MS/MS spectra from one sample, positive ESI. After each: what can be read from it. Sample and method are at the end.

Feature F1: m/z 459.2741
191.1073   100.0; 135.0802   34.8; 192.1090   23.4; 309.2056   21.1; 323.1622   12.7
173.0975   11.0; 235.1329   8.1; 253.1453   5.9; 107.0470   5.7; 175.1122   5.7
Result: Ion C27H39O6+, likely [M+H]+ of C27H38O6; structure open. Class: Benzene and substituted derivatives. Estimated probability 0.98. Observed at 5.7 min.
Possible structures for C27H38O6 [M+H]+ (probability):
  62% CCCCOCCOCC(O)COc1ccc(C(C)(C)c2ccc(OCC3CO3)cc2)cc1
  38% none of these
Peaks:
  135.0802 C9H11O+
  175.1122 C12H15O+
  191.1073 C12H15O2+
  235.1329 C14H19O3+
  309.2056 C18H29O4+

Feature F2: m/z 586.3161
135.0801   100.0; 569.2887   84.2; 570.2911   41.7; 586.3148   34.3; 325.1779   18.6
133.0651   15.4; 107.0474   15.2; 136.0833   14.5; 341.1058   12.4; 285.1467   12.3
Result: Ion C36H44NO6+, likely [M+NH4]+ of C36H40O6; structure open. Class: Benzene and substituted derivatives. Estimated probability 0.95. Observed at 6.0 min.
Possible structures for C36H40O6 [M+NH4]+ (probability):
  34% CC(C)(c1ccc(O)cc1)c1ccc(OCC(O)COc2ccc(C(C)(C)c3ccc(OCC4CO4)cc3)cc2)cc1
  24% CC1(C)c2ccc(cc2)OCC(O)COc2ccc(cc2)C(C)(C)c2ccc(cc2)OCC(O)COc2ccc1cc2
  42% none of these
Peaks:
  133.0651 C9H9O+
  135.0801 C9H11O+
  285.1467 C18H21O3+
  325.1779 C21H25O3+
  341.1058 C22H15NO3+•
  569.2887 C36H41O6+ (loss of NH3)
  586.3148 precursor

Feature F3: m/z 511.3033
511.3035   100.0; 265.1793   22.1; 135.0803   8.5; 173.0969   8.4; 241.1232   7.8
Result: Ion C29H44NaO6+, likely [M+Na]+ of C29H44O6; structure open. Class: Benzene and substituted derivatives. This ion alone may not settle the call. Estimated probability 0.92. Observed at 6.6 min.
Peaks:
  135.0803 C9H11O+
  173.0969 C12H13O+
  241.1232 C16H17O2+
  265.1793 C16H25O3+
  511.3035 precursor

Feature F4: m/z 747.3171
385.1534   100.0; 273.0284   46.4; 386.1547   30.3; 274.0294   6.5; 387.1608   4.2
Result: Ion formula C40H54NaO8P2+; adduct and structure open. Class: Organic phosphoric acids and derivatives. Estimated probability 0.98. Observed at 7.5 min.

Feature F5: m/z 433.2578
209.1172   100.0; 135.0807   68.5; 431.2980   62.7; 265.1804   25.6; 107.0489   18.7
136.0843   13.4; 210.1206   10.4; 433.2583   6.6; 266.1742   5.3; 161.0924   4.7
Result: Ion C25H37O6+, likely [M+H]+ of C25H36O6; structure open. Class: Benzene and substituted derivatives. Estimated probability 0.97. Observed at 3.7 min.
Possible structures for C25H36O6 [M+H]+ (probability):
  51% CCCCOCC(O)COc1ccc(C(C)(C)c2ccc(OCC(O)CO)cc2)cc1
  3% CC(C)COCC(O)COc1ccc(C(C)(C)c2ccc(OCC(O)CO)cc2)cc1 (in silico)
  46% none of these
Peaks:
  107.0489 C7H7O+
  135.0807 C9H11O+
  209.1172 C12H17O3+
  265.1804 C16H25O3+
  433.2583 precursor

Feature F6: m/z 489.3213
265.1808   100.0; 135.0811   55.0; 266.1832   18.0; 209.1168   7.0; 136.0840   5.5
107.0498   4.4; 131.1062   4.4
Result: Ion formula C29H45O6+; adduct and structure open. Class: Benzene and substituted derivatives. Estimated probability 0.99. Observed at 6.8 min.
Peaks:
  107.0498 C7H7O+
  131.1062 C7H15O2+
  135.0811 C9H11O+
  209.1168 C12H17O3+
  265.1808 C16H25O3+

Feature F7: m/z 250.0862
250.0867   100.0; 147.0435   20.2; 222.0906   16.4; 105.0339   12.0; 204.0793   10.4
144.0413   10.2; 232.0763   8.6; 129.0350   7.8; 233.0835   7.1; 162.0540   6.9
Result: Ion C16H12NO2+, likely [M+H]+ of C16H11NO2; structure open. Estimated probability 0.92. Observed at 3.7 min.
Possible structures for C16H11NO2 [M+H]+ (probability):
  26% 2-Anilino-1,4-naphthoquinone, O=C1C=C(Nc2ccccc2)C(=O)c2ccccc21
  74% none of these
Peaks:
  105.0339 C7H5O+
  147.0435 C9H7O2+
  162.0540 C9H8NO2+ (loss of C7H4)
  204.0793 C15H10N+ (loss of CH2O2)
  222.0906 C15H12NO+ (loss of CO)
  232.0763 C16H10NO+ (loss of H2O)
  233.0835 C16H11NO+•
  250.0867 precursor

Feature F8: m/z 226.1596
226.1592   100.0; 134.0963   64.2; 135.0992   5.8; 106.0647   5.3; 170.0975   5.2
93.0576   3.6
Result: Ion formula C16H20N+; adduct and structure open. Class: Benzene and substituted derivatives. Estimated probability 1.00. Observed at 6.7 min.
Peaks:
  106.0647 C7H8N+
  134.0963 C9H12N+ (loss of C7H8)
  226.1592 precursor

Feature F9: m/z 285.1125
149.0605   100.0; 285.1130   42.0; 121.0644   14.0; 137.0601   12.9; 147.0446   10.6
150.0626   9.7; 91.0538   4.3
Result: Ion formula C17H17O4+; adduct and structure open. Estimated probability 1.00. Observed at 3.6 min.
Peaks:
  91.0538 C7H7+
  121.0644 C8H9O+
  137.0601 C8H9O2+
  147.0446 C9H7O2+
  149.0605 C9H9O2+
  285.1130 precursor

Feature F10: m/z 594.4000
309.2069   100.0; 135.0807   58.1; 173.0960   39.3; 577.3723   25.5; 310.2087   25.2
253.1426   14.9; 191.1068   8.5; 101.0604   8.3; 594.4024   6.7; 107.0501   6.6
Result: Ion C33H56NO8+, likely [M+NH4]+ of C33H52O8; structure open. Class: Benzene and substituted derivatives. Estimated probability 0.97. Observed at 6.5 min.
Possible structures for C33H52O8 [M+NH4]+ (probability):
  21% CCCCOCCOCC(O)COc1ccc(C(C)(C)c2ccc(OCC(O)COCCOCCCC)cc2)cc1 (in silico)
  79% none of these
Peaks:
  101.0604 C5H9O2+
  107.0501 C7H7O+
  135.0807 C9H11O+
  173.0960 C12H13O+
  191.1068 C12H15O2+
  253.1426 C14H21O4+
  309.2069 C18H29O4+
  577.3723 C33H53O8+ (loss of NH3)
  594.4024 precursor

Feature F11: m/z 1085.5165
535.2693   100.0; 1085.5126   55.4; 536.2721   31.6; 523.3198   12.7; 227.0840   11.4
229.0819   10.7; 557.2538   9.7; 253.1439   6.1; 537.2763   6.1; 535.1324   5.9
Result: Unassigned. Observed at 8.8 min.

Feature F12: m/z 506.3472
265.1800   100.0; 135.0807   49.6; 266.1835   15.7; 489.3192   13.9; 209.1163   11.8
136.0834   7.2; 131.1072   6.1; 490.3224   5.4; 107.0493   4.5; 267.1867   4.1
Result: Ion C29H48NO6+, likely [M+NH4]+ of C29H44O6; structure open. Class: Benzene and substituted derivatives. Estimated probability 1.00. Observed at 6.8 min.
Possible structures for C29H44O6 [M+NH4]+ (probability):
  30% CCCCOCC(O)COc1ccc(C(C)(C)c2ccc(OCC(O)COCCCC)cc2)cc1
  7% CC(C)COCC(O)COc1ccc(C(C)(C)c2ccc(OCC(O)COCC(C)C)cc2)cc1 (in silico)
  63% none of these
Peaks:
  107.0493 C7H7O+
  131.1072 C7H15O2+
  135.0807 C9H11O+
  209.1163 C12H17O3+
  265.1800 C16H25O3+
  489.3192 C29H45O6+ (loss of NH3)

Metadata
Source: Cyanobacteria
Acquired on: maXis
Study: Cyanobacteria Plate 32 33 34
